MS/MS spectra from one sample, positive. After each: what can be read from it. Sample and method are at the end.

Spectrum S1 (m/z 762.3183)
97.8744:5 149.0593:8[C9H9O2+] 153.1641:5[C11H21+] 167.0707:15[C9H11O3+] 168.9240:5 177.0544:15[C10H9O3+] 181.0854:11[C10H13O3+] 193.0857:100[C11H13O3+] 209.0805:93[C11H13O4+] 223.8219:6 285.1749:5 373.1647:7[C21H25O6+] 392.8242:6 426.2122:6[C21H32NO8+]
Interpretation: C34H52NO18+; most likely C34H48O18 as [M+NH4]+. No structure assigned. Eluted at 5.2 min.

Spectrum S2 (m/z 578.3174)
85.0288:46[C4H5O2+] 119.0853:18[C9H11+] 127.0390:22[C6H7O3+] 131.0851:15[C10H11+] 145.0493:58 145.1010:100[C11H13+] 159.1166:56[C12H15+] 161.1322:21[C12H17+] 163.0604:21[C6H11O5+] 199.1480:22[C15H19+] 201.1637:94[C15H21+] 217.1586:27[C15H21O+] 219.1739:65[C15H23O+] 249.1840:32[C16H25O2+]
Interpretation: C27H48NO12+; most likely C27H44O12 as [M+NH4]+. No structure assigned. Eluted at 5.1 min.

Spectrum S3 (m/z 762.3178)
133.0652:3 149.0602:7[C9H9O2+] 153.0911:4[C9H13O2+] 161.0598:4[C10H9O2+] 163.0393:3 167.0705:4 177.0544:9[C10H9O3+] 181.0857:11[C10H13O3+] 193.0857:100[C11H13O3+] 195.0659:5[C10H11O4+] 209.0805:90[C11H13O4+] 221.0809:5[C12H13O4+] 373.1642:10[C21H25O6+] 385.1628:3
Interpretation: C34H52NO18+; most likely C34H48O18 as [M+NH4]+. No structure assigned. Eluted at 5.1 min.

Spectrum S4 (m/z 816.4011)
69.0341:14[C4H5O+] 85.0288:22[C4H5O2+] 95.0495:36[C6H7O+] 97.0651:39[C6H9O+] 113.0598:100[C6H9O2+] 127.0389:11[C6H7O3+] 145.0493:26 145.0858:13[C7H13O3+] 163.0598:9[C6H11O5+] 257.1019:7[C12H17O6+] 275.1118:9[C12H19O7+] 313.1792:15[C20H25O3+] 331.1898:42[C20H27O4+] 475.2711:11
Interpretation: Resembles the [M+NH4]+ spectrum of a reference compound (COC1CC(OC2CCC3(C)C(=CCC4C3CCC3(C)C(C5=CC(=O)OC5)CCC43O)C2)OC(C)C1OC1OC(COC2OC(CO)C(O)C(O)C2O)C(O)C(O)C1O, m/z 858.4482); the precursor differs by -C3H6. Formula C39H58O17, [M+NH4]+. The formula is firmer than the structure. Eluted at 5.3 min.

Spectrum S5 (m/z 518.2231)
85.0288:47[C4H5O2+] 97.0287:15[C5H5O2+] 99.0443:7[C5H7O2+] 103.0392:54[C4H7O3+] 109.0285:12[C6H5O2+] 127.0389:100[C6H7O3+] 145.0494:82 163.0600:40[C6H11O5+] 187.0595:8[C8H11O5+] 195.1014:19 271.0807:10[C12H15O7+] 289.0906:5[C12H17O8+] 303.1231:4 307.1012:4
Interpretation: Level 3: related to the [M+NH4]+ ion of 2-(hydroxymethyl)-6-[[3,4,5-trihydroxy-6-(4-prop-2-enylphenoxy)oxan-2-yl]methoxy]oxane-3,4,5-triol, C=CCc1ccc(OC2OC(COC3OC(CO)C(O)C(O)C3O)C(O)C(O)C2O)cc1, with +C2H2O (+42.0106 Da). That gives C23H32O12 ([M+NH4]+). The formula is firmer than the structure. Eluted at 5.3 min.

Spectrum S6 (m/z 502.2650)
81.0705:12[C6H9+] 105.0701:17[C8H9+] 107.0854:15[C8H11+] 119.0855:14[C9H11+] 121.1012:17[C9H13+] 127.0390:15[C6H7O3+] 131.0855:14[C10H11+] 145.1010:80[C11H13+] 159.1167:27[C12H15+] 161.1323:29[C12H17+] 163.1479:14[C12H19+] 177.0547:18[C10H9O3+] 201.1634:100[C15H21+] 219.1738:16[C15H23O+]
Interpretation: C24H40NO10+; most likely C24H36O10 as [M+NH4]+. No structure assigned. Class: Prenol lipids. Eluted at 5.2 min.

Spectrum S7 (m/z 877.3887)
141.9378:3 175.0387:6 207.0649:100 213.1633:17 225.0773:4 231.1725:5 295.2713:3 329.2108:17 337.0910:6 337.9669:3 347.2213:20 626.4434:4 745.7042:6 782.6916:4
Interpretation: Unassigned. Eluted at 5.2 min.

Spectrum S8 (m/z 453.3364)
95.0858:17[C7H11+] 109.1013:24[C8H13+] 147.1168:17[C11H15+] 149.1321:13[C11H17+] 165.0909:14[C10H13O2+] 175.1480:13[C13H19+] 187.1476:11[C14H19+] 189.1639:20[C14H21+] 201.1628:27[C15H21+] 203.1791:25[C15H23+] 215.1787:16[C16H23+] 407.3305:25[C29H43O+ (loss of CH2O2)] 435.3241:11[C30H43O2+ (loss of H2O)] 453.3358:100[C30H45O3+ precursor]
Interpretation: Composition C30H45O3+; not identified further. Eluted at 5.1 min.

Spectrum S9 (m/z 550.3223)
69.0341:10[C4H5O+] 85.0292:6[C4H5O2+] 87.0444:12[C4H7O2+] 97.0287:13[C5H5O2+] 115.0389:42[C5H7O3+] 133.0493:33[C5H9O4+] 147.1166:100[C11H15+] 149.1324:41[C11H17+] 161.1324:8[C12H17+] 171.9914:6 177.1368:6 203.1790:84[C15H23+] 221.1895:30[C15H25O+] 452.8193:7
Interpretation: C26H48NO11+; most likely C26H44O11 as [M+NH4]+. No structure assigned. Eluted at 5.3 min.

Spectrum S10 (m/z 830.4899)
85.0289:21[C4H5O2+] 97.0654:8[C6H9O+] 113.0598:27[C6H9O2+] 127.0394:8[C6H7O3+] 145.0493:20 149.1328:12[C11H17+] 163.0603:9[C6H11O5+] 189.1634:28[C14H21+] 207.1740:100[C14H23O+] 219.1749:8[C15H23O+] 407.3294:16[C29H43O+] 425.3415:9[C29H45O2+] 453.3349:32[C30H45O3+] 471.3481:12[C30H47O4+]
Interpretation: C42H72NO15+; most likely C42H68O15 as [M+NH4]+. No structure assigned. Class: Prenol lipids. Eluted at 5.3 min.

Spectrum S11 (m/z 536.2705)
85.0288:46[C4H5O2+] 123.1168:85[C9H15+] 149.0960:13[C10H13O+] 151.0645:1 151.0749:5[C9H11O2+] 163.0388:1 177.0555:1 207.1377:100[C13H19O2+] 436.4067:1
Interpretation: C24H42NO12+; most likely C24H38O12 as [M+NH4]+. No structure assigned. Eluted at 5.1 min.
Candidates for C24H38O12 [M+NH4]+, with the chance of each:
- 18% CC(=O)C=C=C1C(C)(C)CC(O)CC1(C)OC1OC(COC2OCC(O)(CO)C2O)C(O)C(O)C1O
- 4% CC(=O)C=CC12OC1(C)CC(OC1OC(COC3OCC(O)(CO)C3O)C(O)C(O)C1O)CC2(C)C
- 78% not listed

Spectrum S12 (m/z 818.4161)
69.0344:13 85.0290:23[C4H5O2+] 95.0495:32[C6H7O+] 97.0650:47[C6H9O+] 113.0598:100[C6H9O2+] 114.0635:11 115.0758:8[C6H11O2+] 127.0396:15[C6H7O3+] 145.0495:29 145.0860:11[C7H13O3+] 163.0604:15[C6H11O5+] 257.1017:8[C12H17O6+] 332.1939:11 333.2061:23[C20H29O4+]
Interpretation: C39H64NO17+; most likely C39H60O17 as [M+NH4]+. No structure assigned. Eluted at 5.3 min.

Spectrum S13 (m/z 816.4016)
69.0341:12[C4H5O+] 85.0287:22[C4H5O2+] 95.0495:30[C6H7O+] 97.0651:35[C6H9O+] 113.0599:100[C6H9O2+] 127.0389:12[C6H7O3+] 145.0492:29 145.0856:15[C7H13O3+] 163.0599:7[C6H11O5+] 239.0907:7[C12H15O5+] 275.1118:8[C12H19O7+] 313.1789:17[C20H25O3+] 331.1892:47[C20H27O4+] 475.2689:14
Interpretation: Level 3: related to the [M+NH4]+ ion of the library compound, COC1CC(OC2CCC3(C)C(=CCC4C3CCC3(C)C(C5=CC(=O)OC5)CCC43O)C2)OC(C)C1OC1OC(COC2OC(CO)C(O)C(O)C2O)C(O)C(O)C1O, with -C3H6 (-42.0470 Da). Likely C39H58O17, observed as [M+NH4]+. The scaffold is a hypothesis. Eluted at 5.2 min.

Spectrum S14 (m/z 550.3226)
73.0292:8[C3H5O2+] 85.0289:16[C4H5O2+] 97.0288:14[C5H5O2+] 115.0395:9[C5H7O3+] 127.0395:7[C6H7O3+] 133.0496:11[C5H9O4+] 145.0496:12 147.1167:81[C11H15+] 149.1324:39[C11H17+] 163.0610:8 203.1792:100[C15H23+] 221.1898:31[C15H25O+] 259.0821:6[C11H15O7+] 337.0845:5
Interpretation: C26H48NO11+; most likely C26H44O11 as [M+NH4]+. No structure assigned. Eluted at 5.2 min.

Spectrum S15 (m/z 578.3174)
85.0288:14[C4H5O2+] 97.0287:3 107.0856:3 109.1013:8[C8H13+] 127.0391:7[C6H7O3+] 131.0853:4[C10H11+] 145.0494:15 145.1008:18[C11H13+] 159.1168:14[C12H15+] 161.1323:4 163.0598:6[C6H11O5+] 201.1635:100[C15H21+] 203.1799:5[C15H23+] 219.1740:19[C15H23O+]
Interpretation: C27H48NO12+; most likely C27H44O12 as [M+NH4]+. No structure assigned. Eluted at 5.1 min.

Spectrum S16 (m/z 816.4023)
69.0340:12[C4H5O+] 85.0289:15[C4H5O2+] 95.0493:24[C6H7O+] 97.0650:33[C6H9O+] 113.0598:100[C6H9O2+] 145.0492:21 145.0860:7[C7H13O3+] 163.0602:8[C6H11O5+] 275.1125:9[C12H19O7+] 313.1793:8[C20H25O3+] 331.1899:48[C20H27O4+] 337.0784:7 475.2684:8[C27H39O7+] 745.6569:9
Interpretation: C39H62NO17+; most likely C39H58O17 as [M+NH4]+. No structure assigned. Eluted at 5.2 min.

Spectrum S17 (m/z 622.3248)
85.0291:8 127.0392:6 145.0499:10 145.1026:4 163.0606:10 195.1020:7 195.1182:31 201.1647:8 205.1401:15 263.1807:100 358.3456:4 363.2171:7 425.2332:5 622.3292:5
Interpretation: No annotation. Eluted at 5.2 min.

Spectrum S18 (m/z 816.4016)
69.0341:14[C4H5O+] 85.0288:23[C4H5O2+] 95.0495:36[C6H7O+] 97.0651:41[C6H9O+] 113.0598:100[C6H9O2+] 127.0390:11[C6H7O3+] 145.0494:28 145.0857:10[C7H13O3+] 163.0600:10[C6H11O5+] 257.1015:7[C12H17O6+] 275.1120:10[C12H19O7+] 313.1792:12[C20H25O3+] 331.1900:40[C20H27O4+] 475.2703:9
Interpretation: Level 3: related to the [M+NH4]+ ion of a known compound, COC1CC(OC2CCC3(C)C(=CCC4C3CCC3(C)C(C5=CC(=O)OC5)CCC43O)C2)OC(C)C1OC1OC(COC2OC(CO)C(O)C(O)C2O)C(O)C(O)C1O, with -C3H6 (-42.0470 Da). Likely C39H58O17, observed as [M+NH4]+. Treat the relationship as a lead only. Eluted at 5.3 min.

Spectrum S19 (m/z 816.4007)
69.0341:12[C4H5O+] 85.0288:16[C4H5O2+] 95.0495:28[C6H7O+] 97.0651:41[C6H9O+] 113.0598:100[C6H9O2+] 115.0754:6 127.0389:9[C6H7O3+] 145.0494:24 163.0599:11[C6H11O5+] 239.0905:7[C12H15O5+] 257.1019:8[C12H17O6+] 275.1121:11[C12H19O7+] 325.1119:4[C12H21O10+] 331.1899:41[C20H27O4+]
Interpretation: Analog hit: a known compound | COC1CC(OC2CCC3(C)C(=CCC4C3CCC3(C)C(C5=CC(=O)OC5)CCC43O)C2)OC(C)C1OC1OC(COC2OC(CO)C(O)C(O)C2O)C(O)C(O)C1O | [M+NH4]+ | delta -42.0470 | -C3H6. Formula C39H58O17, [M+NH4]+. The formula is firmer than the structure. Eluted at 5.3 min.

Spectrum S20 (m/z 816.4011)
69.0340:12[C4H5O+] 85.0288:18[C4H5O2+] 95.0494:29[C6H7O+] 97.0286:4[C5H5O2+] 97.0650:40[C6H9O+] 113.0598:100[C6H9O2+] 115.0754:6 127.0389:8[C6H7O3+] 145.0493:25 163.0599:8[C6H11O5+] 239.0909:6[C12H15O5+] 257.1014:9[C12H17O6+] 275.1117:10[C12H19O7+] 331.1896:34[C20H27O4+]
Interpretation: Level 3: related to the [M+NH4]+ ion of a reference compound, COC1CC(OC2CCC3(C)C(=CCC4C3CCC3(C)C(C5=CC(=O)OC5)CCC43O)C2)OC(C)C1OC1OC(COC2OC(CO)C(O)C(O)C2O)C(O)C(O)C1O, with -C3H6 (-42.0470 Da). Formula C39H58O17, [M+NH4]+. Treat the relationship as a lead only. Eluted at 5.2 min.

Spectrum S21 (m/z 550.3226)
73.0289:10[C3H5O2+] 85.0287:10[C4H5O2+] 95.0853:7[C7H11+] 97.0286:10[C5H5O2+] 115.0391:12[C5H7O3+] 127.0395:7[C6H7O3+] 133.0495:14[C5H9O4+] 145.0497:13 147.1166:70[C11H15+] 149.1325:31[C11H17+] 163.0598:6[C6H11O5+] 167.1462:7 203.1791:100[C15H23+] 221.1891:28[C15H25O+]
Interpretation: C26H48NO11+; most likely C26H44O11 as [M+NH4]+. No structure assigned. Eluted at 5.2 min.

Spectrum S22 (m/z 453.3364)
95.0858:15[C7H11+] 109.1013:26[C8H13+] 147.1167:11[C11H15+] 149.1323:15[C11H17+] 161.1322:9[C12H17+] 175.1474:12[C13H19+] 187.1479:10[C14H19+] 189.1634:24[C14H21+] 201.1632:27[C15H21+] 203.1789:22[C15H23+] 215.1794:16[C16H23+] 407.3307:31[C29H43O+ (loss of CH2O2)] 435.3250:13[C30H43O2+ (loss of H2O)] 453.3358:100[C30H45O3+ precursor]
Interpretation: Composition C30H45O3+; not identified further. Eluted at 5.1 min.

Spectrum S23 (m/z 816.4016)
69.0341:14[C4H5O+] 85.0288:23[C4H5O2+] 95.0494:40[C6H7O+] 97.0651:34[C6H9O+] 113.0598:100[C6H9O2+] 127.0390:12[C6H7O3+] 145.0494:31 145.0858:17[C7H13O3+] 163.0595:11[C6H11O5+] 239.0909:7[C12H15O5+] 275.1123:9[C12H19O7+] 313.1791:21[C20H25O3+] 331.1899:43[C20H27O4+] 475.2700:16
Interpretation: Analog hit: a known compound | COC1CC(OC2CCC3(C)C(=CCC4C3CCC3(C)C(C5=CC(=O)OC5)CCC43O)C2)OC(C)C1OC1OC(COC2OC(CO)C(O)C(O)C2O)C(O)C(O)C1O | [M+NH4]+ | delta -42.0470 | -C3H6. Formula C39H58O17, [M+NH4]+. The scaffold is a hypothesis. Eluted at 5.2 min.

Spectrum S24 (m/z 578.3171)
85.0288:53[C4H5O2+] 97.0288:10[C5H5O2+] 119.0857:7[C9H11+] 127.0389:22[C6H7O3+] 131.0854:9[C10H11+] 145.0493:46 145.1010:72[C11H13+] 159.1162:41[C12H15+] 161.1328:11[C12H17+] 163.0599:22[C6H11O5+] 163.1113:7[C11H15O+] 173.1321:16[C13H17+] 201.1635:100[C15H21+] 219.1740:60[C15H23O+]
Interpretation: C27H48NO12+; most likely C27H44O12 as [M+NH4]+. No structure assigned. Eluted at 5.2 min.

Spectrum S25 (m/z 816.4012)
69.0340:10[C4H5O+] 85.0290:21[C4H5O2+] 95.0495:27[C6H7O+] 97.0652:38[C6H9O+] 113.0599:100[C6H9O2+] 127.0391:11[C6H7O3+] 145.0494:25 145.0858:9[C7H13O3+] 163.0596:10[C6H11O5+] 239.0916:7[C12H15O5+] 257.1021:6[C12H17O6+] 313.1797:9[C20H25O3+] 331.1898:36[C20H27O4+] 475.2690:8
Interpretation: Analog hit: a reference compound | COC1CC(OC2CCC3(C)C(=CCC4C3CCC3(C)C(C5=CC(=O)OC5)CCC43O)C2)OC(C)C1OC1OC(COC2OC(CO)C(O)C(O)C2O)C(O)C(O)C1O | [M+NH4]+ | delta -42.0470 | -C3H6. Likely C39H58O17, observed as [M+NH4]+. The formula is firmer than the structure. Eluted at 5.3 min.

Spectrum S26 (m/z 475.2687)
69.0340:26[C4H5O+] 95.0494:12[C6H7O+] 113.0598:33[C6H9O2+] 145.0858:21[C7H13O3+] 151.0387:34[C8H7O3+] 165.0911:6[C10H13O2+] 192.1465:7 210.1581:6 295.1684:15[C20H23O2+ (loss of C7H16O5)] 313.1794:41[C20H25O3+ (loss of C7H14O4)] 331.1902:8[C20H27O4+ (loss of C7H12O3)] 337.0613:7 337.0947:6 475.2694:100[C27H39O7+ precursor]
Interpretation: Composition C27H39O7+; not identified further. Eluted at 5.3 min.

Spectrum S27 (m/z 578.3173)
85.0288:53[C4H5O2+] 95.0858:7[C7H11+] 97.0285:11[C5H5O2+] 119.0856:11[C9H11+] 127.0390:27[C6H7O3+] 131.0851:13[C10H11+] 145.0493:58 145.1010:100[C11H13+] 159.1166:44[C12H15+] 161.1321:17[C12H17+] 163.0600:20[C6H11O5+] 163.1110:7[C11H15O+] 201.1635:75[C15H21+] 219.1740:64[C15H23O+]
Interpretation: C27H48NO12+; most likely C27H44O12 as [M+NH4]+. No structure assigned. Eluted at 5.2 min.

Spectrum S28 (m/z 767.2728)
202.1141:5 436.2505:5 443.1674:15[C22H28NaO8+] 543.1677:19[C22H32NaO14+] 557.1833:18 665.3276:5 767.2701:100[C34H48NaO18+ precursor]
Interpretation: Composition C34H48NaO18+; not identified further. Eluted at 5.1 min.
Candidates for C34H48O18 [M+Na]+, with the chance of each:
- 27% COc1cc(C=CCO)cc(OC)c1OC(COC1OC(CO)C(O)C(O)C1O)Cc1cc(OC)c(OC2OC(CO)C(O)C(O)C2O)c(OC)c1
- 6% COc1cc(CC2COC(O)C2Cc2cc(OC)c(OC3OC(CO)C(O)C(O)C3O)c(OC)c2)cc(OC)c1OC1OC(CO)C(O)C(O)C1O
- 67% not listed

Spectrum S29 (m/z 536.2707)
52.9857:5 85.0288:42[C4H5O2+] 94.9482:6 123.1167:85[C9H15+] 149.0965:20[C10H13O+] 177.0547:8[C10H9O3+] 207.1375:100[C13H19O2+] 400.4726:7 473.2679:8 486.3663:8
Interpretation: C24H42NO12+; most likely C24H38O12 as [M+NH4]+. No structure assigned. Eluted at 5.1 min.
Candidates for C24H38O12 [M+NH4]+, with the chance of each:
- 18% CC(=O)C=C=C1C(C)(C)CC(O)CC1(C)OC1OC(COC2OCC(O)(CO)C2O)C(O)C(O)C1O
- 4% CC(=O)C=CC12OC1(C)CC(OC1OC(COC3OCC(O)(CO)C3O)C(O)C(O)C1O)CC2(C)C
- 78% not listed

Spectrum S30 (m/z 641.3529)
85.0288:56[C4H5O2+] 97.0287:13[C5H5O2+] 107.0857:4[C8H11+] 127.0389:22[C6H7O3+] 145.0494:38 147.1166:4[C11H15+] 163.0596:9[C6H11O5+] 191.1430:4[C13H19O+] 203.1428:4[C14H19O+] 205.1589:7[C14H21O+] 255.2111:6[C19H27+] 281.2260:27[C21H29+] 299.2364:100[C21H31O+] 317.2472:16[C21H33O2+]
Interpretation: Composition C33H53O12+; not identified further. Class: Steroids and steroid derivatives. Eluted at 5.2 min.

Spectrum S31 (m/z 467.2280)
85.0288:14[C4H5O2+] 105.0185:6[C3H5O4+] 109.0284:6[C6H5O2+] 109.1014:7[C8H13+] 127.0391:14[C6H7O3+] 133.1011:8[C10H13+] 145.1011:16[C11H13+] 159.0289:6[C6H7O5+] 159.1169:14[C12H15+] 161.1321:8[C12H17+] 173.1325:7[C13H17+] 201.1635:100[C15H21+] 203.1785:14[C15H23+] 219.1738:11[C15H23O+]
Interpretation: Composition C24H35O9+; not identified further. Class: Prenol lipids. Eluted at 5.1 min.

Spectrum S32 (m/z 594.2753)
82.9912:3 85.0288:16[C4H5O2+] 97.0287:4[C5H5O2+] 127.0391:8[C6H7O3+] 138.0166:3 145.0494:11 163.0750:9[C10H11O2+] 180.0778:12[C10H12O3+•] 195.1013:100[C11H15O3+] 201.1627:6[C15H21+] 253.1439:7[C14H21O4+] 294.3050:3 301.7935:3 466.8316:4
Interpretation: C26H44NO14+; most likely C26H40O14 as [M+NH4]+. No structure assigned. Eluted at 5.2 min.

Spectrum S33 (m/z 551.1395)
84.0929:3 85.0291:4[C4H5O2+] 147.1164:3 151.0387:3 151.0755:5[C9H11O2+] 153.0178:29[C7H5O4+] 167.0701:4 171.0288:14[C7H7O5+] 177.0546:10[C10H9O3+] 179.0334:5[C9H7O4+] 193.0855:24[C11H13O3+] 203.1786:6 204.1824:8 303.0861:100[C16H15O6+]
Interpretation: C25H27O14+; most likely C25H26O14 as [M+H]+. No structure assigned. Eluted at 5.3 min.
Candidates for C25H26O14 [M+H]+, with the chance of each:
- 19% COc1ccc(C2CC(=O)c3c(O)cc(OC4OC(COC(=O)CC(=O)O)C(O)C(O)C4O)cc3O2)cc1O (in silico)
- 81% not listed

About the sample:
Organism: Pachypodium succulentum
MS platform: Orbitrap Fusion
Study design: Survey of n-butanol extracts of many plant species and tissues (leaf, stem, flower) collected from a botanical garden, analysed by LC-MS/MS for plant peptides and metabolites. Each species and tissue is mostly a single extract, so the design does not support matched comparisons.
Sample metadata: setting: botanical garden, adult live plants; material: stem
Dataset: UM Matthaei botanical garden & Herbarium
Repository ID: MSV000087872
